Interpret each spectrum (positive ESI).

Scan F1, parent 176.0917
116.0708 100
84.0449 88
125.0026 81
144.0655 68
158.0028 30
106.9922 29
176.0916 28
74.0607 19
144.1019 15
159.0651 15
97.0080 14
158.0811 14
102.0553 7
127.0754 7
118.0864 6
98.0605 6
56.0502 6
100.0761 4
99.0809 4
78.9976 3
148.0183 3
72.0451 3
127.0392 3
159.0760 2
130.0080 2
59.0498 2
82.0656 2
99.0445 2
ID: C7H14NO4+; most likely C7H13NO4 as [M+H]+. No structure assigned. Class: Carboxylic acids and derivatives. Confidence 0.94. Retention time: 48 s.
Chance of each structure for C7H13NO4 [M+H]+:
  dimethyl 2-aminopentanedioate, COC(=O)CCC(N)C(=O)OC (0.39)
  Poly(gamma-ethyl L-glutamate), CCOC(=O)CCC(N)C(=O)O (0.04)
  something else (0.57)

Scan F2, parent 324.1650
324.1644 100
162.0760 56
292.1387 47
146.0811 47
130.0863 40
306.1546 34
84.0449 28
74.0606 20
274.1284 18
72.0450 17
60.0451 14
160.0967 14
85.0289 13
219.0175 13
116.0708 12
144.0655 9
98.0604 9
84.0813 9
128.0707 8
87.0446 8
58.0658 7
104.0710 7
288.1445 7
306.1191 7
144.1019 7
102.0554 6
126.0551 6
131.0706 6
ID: C13H26NO8+; most likely C13H25NO8 as [M+H]+. No structure assigned. Confidence 0.97. Retention time: 49 s.

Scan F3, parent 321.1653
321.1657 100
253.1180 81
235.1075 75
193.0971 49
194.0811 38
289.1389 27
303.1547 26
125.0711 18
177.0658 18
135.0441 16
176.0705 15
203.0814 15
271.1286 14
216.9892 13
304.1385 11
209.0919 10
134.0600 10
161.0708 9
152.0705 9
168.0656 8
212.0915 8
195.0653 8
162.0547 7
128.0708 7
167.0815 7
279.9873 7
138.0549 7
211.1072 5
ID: C13H25N2O7+; most likely C13H24N2O7 as [M+H]+. No structure assigned. Confidence 0.89. Retention time: 50 s.

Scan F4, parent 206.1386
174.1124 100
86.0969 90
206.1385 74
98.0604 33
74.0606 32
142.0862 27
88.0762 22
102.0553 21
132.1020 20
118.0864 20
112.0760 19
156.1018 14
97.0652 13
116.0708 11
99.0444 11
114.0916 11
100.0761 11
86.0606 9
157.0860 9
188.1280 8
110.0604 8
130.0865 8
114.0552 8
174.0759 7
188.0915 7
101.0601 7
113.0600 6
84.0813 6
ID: The ion is C9H20NO4+. Confidence 1.00. Retention time: 51 s.

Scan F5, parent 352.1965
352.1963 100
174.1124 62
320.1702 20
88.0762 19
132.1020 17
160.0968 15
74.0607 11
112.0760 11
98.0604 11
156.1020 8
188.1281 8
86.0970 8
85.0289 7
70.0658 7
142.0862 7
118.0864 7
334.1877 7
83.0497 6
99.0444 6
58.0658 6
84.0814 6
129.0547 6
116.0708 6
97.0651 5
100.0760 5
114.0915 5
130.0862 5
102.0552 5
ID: The ion is C15H30NO8+. Confidence 1.00. Retention time: 52 s.

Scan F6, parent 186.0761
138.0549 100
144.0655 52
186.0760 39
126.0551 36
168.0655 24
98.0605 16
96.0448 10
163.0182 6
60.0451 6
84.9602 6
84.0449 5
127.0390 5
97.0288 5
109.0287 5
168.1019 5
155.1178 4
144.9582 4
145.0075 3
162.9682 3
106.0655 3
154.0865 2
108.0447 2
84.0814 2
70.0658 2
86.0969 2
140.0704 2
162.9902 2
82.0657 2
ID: Main product ions: 144.0655 C6H10NO3+, 138.0549 C7H8NO2+. The ion is C8H12NO4+. May be an in-source fragment. Confidence 1.00. Retention time: 54 s.

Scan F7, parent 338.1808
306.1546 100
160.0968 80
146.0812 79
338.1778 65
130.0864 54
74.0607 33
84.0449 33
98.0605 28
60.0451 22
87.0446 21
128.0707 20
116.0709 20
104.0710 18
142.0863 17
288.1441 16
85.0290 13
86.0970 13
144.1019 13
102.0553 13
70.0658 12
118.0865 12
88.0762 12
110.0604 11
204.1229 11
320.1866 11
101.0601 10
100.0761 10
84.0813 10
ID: The ion is C14H28NO8+. Confidence 0.99. Retention time: 55 s.

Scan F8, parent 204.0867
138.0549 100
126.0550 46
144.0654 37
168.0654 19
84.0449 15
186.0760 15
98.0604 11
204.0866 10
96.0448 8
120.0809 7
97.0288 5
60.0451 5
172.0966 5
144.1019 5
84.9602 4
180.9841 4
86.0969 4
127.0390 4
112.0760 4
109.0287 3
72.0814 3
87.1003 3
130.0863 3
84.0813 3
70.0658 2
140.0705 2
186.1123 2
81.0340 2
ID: Fragment formulas: 168.0654 C8H10NO3+, 144.0654 C6H10NO3+, 138.0549 C7H8NO2+, 126.0550 C6H8NO2+. The ion is C8H14NO5+. May be an in-source fragment. Confidence 1.00. Retention time: 55 s.

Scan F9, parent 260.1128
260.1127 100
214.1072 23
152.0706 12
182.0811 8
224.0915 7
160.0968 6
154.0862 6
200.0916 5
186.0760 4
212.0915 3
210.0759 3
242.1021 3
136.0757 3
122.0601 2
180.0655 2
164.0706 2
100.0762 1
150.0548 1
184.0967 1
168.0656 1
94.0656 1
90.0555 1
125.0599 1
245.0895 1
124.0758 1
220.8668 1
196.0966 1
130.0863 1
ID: C11H18NO6+; most likely C11H17NO6 as [M+H]+. No structure assigned. Confidence 0.97. Retention time: 58 s.

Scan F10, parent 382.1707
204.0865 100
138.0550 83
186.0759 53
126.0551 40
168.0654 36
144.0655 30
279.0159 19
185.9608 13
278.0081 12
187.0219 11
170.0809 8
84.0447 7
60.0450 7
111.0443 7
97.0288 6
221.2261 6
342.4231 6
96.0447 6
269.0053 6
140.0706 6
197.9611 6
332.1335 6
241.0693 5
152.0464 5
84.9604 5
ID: Fragment formulas: 204.0865 C8H14NO5+, 186.0759 C8H12NO4+, 168.0654 C8H10NO3+, 144.0655 C6H10NO3+, 138.0550 C7H8NO2+, 126.0551 C6H8NO2+. C15H28NO10+; most likely C15H27NO10 as [M+H]+. No structure assigned. Confidence 0.96. Retention time: 59 s.

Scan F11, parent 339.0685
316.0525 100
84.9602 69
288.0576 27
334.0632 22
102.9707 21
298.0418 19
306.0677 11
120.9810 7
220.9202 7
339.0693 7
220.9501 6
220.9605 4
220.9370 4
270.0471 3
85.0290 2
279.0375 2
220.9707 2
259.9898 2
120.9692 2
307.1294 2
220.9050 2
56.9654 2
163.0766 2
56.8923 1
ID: Unassigned. Retention time: 60 s.

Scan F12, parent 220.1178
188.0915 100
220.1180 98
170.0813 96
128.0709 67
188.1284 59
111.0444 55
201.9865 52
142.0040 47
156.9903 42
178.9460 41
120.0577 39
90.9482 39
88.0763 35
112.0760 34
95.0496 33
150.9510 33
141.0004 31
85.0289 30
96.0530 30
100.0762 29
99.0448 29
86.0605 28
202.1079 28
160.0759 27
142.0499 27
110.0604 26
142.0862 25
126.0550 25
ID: Main product ions: 188.0915 C8H14NO4+, 170.0813 C8H12NO3+, 128.0709 C6H10NO2+, 112.0760 C6H10NO+, 111.0444 C6H7O2+, 88.0763 C4H10NO+. The ion is C9H18NO5+. Confidence 0.99. Retention time: 68 s.
Chance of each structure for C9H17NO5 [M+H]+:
  COC1OC(C)C(O)C(NC(C)=O)C1O (0.13)
  COC1C(O)OC(C)C(NC(C)=O)C1O (0.03)
  something else (0.84)

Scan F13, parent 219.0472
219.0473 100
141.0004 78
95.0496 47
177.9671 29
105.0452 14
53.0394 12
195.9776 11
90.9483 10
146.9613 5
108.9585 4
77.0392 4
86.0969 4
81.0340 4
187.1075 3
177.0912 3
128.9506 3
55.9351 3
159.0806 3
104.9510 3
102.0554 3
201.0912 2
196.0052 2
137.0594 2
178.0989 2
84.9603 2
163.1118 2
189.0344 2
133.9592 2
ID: Peaks explained: 141.0004 C6H5O2S+, 95.0496 C6H7O+, 77.0392 C6H5+, 53.0394 C4H5+. [M+H]+ of C12H10O2S: Diphenylsulfone, O=S(=O)(c1ccccc1)c1ccccc1, or an isomer much like it. Confidence 0.93. Retention time: 69 s.
Chance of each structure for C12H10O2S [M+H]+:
  Diphenylsulfone, O=S(=O)(c1ccccc1)c1ccccc1 (0.45)
  something else (0.55)

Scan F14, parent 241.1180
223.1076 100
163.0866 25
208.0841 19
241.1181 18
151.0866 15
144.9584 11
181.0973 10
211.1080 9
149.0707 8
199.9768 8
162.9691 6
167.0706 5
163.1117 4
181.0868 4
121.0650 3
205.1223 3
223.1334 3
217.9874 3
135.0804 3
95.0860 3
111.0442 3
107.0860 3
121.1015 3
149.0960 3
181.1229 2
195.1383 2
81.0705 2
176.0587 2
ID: Ion formula probably C11H17N2O4+. Confidence 0.63. Retention time: 69 s.

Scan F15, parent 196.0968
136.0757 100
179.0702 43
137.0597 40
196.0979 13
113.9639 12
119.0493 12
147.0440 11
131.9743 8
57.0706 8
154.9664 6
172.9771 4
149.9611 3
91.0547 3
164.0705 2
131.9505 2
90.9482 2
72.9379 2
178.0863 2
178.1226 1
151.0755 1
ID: Peaks explained: 179.0702 C10H11O3+, 136.0757 C8H10NO+. Tyrosine methyl ester, C10H13NO3, [M+H]+, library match (level 2). SMILES COC(=O)C(N)Cc1ccc(O)cc1. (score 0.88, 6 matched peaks). Retention time: 76 s.

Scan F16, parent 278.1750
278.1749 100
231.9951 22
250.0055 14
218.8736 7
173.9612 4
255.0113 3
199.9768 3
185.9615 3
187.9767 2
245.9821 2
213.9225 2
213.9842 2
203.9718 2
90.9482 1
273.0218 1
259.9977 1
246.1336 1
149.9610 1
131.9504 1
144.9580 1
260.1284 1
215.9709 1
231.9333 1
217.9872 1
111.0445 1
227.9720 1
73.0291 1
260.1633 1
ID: No confident match or formula. Retention time: 77 s.

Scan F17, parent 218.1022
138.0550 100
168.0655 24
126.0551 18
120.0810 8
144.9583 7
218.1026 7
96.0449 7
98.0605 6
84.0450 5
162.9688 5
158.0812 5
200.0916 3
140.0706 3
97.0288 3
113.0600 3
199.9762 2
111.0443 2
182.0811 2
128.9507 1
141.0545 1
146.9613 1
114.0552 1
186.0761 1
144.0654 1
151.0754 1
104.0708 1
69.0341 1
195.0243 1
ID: The ion is C9H16NO5+. Class: Organooxygen compounds. May be an in-source fragment. Confidence 1.00. Retention time: 79 s.

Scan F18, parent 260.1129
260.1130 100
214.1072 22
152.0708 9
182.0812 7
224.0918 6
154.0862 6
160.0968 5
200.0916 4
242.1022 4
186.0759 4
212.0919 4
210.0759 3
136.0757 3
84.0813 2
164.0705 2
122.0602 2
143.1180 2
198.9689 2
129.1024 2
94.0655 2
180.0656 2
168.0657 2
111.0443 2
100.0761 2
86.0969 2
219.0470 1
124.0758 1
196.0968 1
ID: Fragment formulas: 224.0918 C11H14NO4+, 214.1072 C10H16NO4+, 182.0812 C9H12NO3+, 160.0968 C7H14NO3+, 154.0862 C8H12NO2+, 152.0708 C8H10NO2+. C11H18NO6+; most likely C11H17NO6 as [M+H]+. No structure assigned. Confidence 0.94. Retention time: 80 s.

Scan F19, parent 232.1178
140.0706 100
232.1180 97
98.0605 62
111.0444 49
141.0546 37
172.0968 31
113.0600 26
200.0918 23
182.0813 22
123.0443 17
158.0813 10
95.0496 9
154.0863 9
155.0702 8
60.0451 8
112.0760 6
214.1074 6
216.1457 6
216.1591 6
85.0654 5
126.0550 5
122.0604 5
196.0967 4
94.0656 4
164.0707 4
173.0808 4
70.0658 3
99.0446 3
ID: Main product ions: 141.0546 C7H9O3+, 140.0706 C7H10NO2+, 111.0444 C6H7O2+, 98.0605 C5H8NO+. The ion is C10H18NO5+. Confidence 1.00. Retention time: 82 s.

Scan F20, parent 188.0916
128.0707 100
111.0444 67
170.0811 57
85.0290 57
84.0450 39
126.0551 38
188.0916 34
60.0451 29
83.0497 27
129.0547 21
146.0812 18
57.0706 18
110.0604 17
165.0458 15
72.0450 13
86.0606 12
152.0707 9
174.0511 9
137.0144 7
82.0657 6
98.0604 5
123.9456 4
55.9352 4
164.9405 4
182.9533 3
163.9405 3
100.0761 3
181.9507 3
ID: Main product ions: 170.0811 C8H12NO3+, 128.0707 C6H10NO2+, 126.0551 C6H8NO2+, 111.0444 C6H7O2+, 85.0290 C4H5O2+, 84.0450 C4H6NO+. The ion is C8H14NO4+. May be an in-source fragment. Confidence 1.00. Retention time: 93 s.

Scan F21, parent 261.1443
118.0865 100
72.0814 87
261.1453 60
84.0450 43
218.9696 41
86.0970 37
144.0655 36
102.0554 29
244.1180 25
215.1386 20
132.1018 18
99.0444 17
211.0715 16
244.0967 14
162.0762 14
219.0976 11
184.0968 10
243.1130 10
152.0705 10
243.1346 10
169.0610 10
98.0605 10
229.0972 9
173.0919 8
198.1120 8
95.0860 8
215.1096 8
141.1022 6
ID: C11H21N2O5+; most likely C11H20N2O5 as [M+H]+. No structure assigned. Confidence 0.98. Retention time: 99 s.

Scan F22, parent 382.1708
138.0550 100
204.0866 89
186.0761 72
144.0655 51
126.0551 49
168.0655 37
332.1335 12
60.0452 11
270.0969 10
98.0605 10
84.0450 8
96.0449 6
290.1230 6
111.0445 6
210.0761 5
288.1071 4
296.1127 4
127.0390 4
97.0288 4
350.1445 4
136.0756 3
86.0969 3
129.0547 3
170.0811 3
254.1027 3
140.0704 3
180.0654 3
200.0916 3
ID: C15H28NO10+; most likely C15H27NO10 as [M+H]+. No structure assigned. Confidence 0.99. Retention time: 100 s.

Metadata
Source given for the study: environmental samples
Preparation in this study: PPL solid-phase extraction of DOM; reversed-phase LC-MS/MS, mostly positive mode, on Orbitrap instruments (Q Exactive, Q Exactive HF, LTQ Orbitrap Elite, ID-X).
Method: laboratory 8
Extract: PPL solid-phase extraction
Material: algae extract 5% in marine DOM
Data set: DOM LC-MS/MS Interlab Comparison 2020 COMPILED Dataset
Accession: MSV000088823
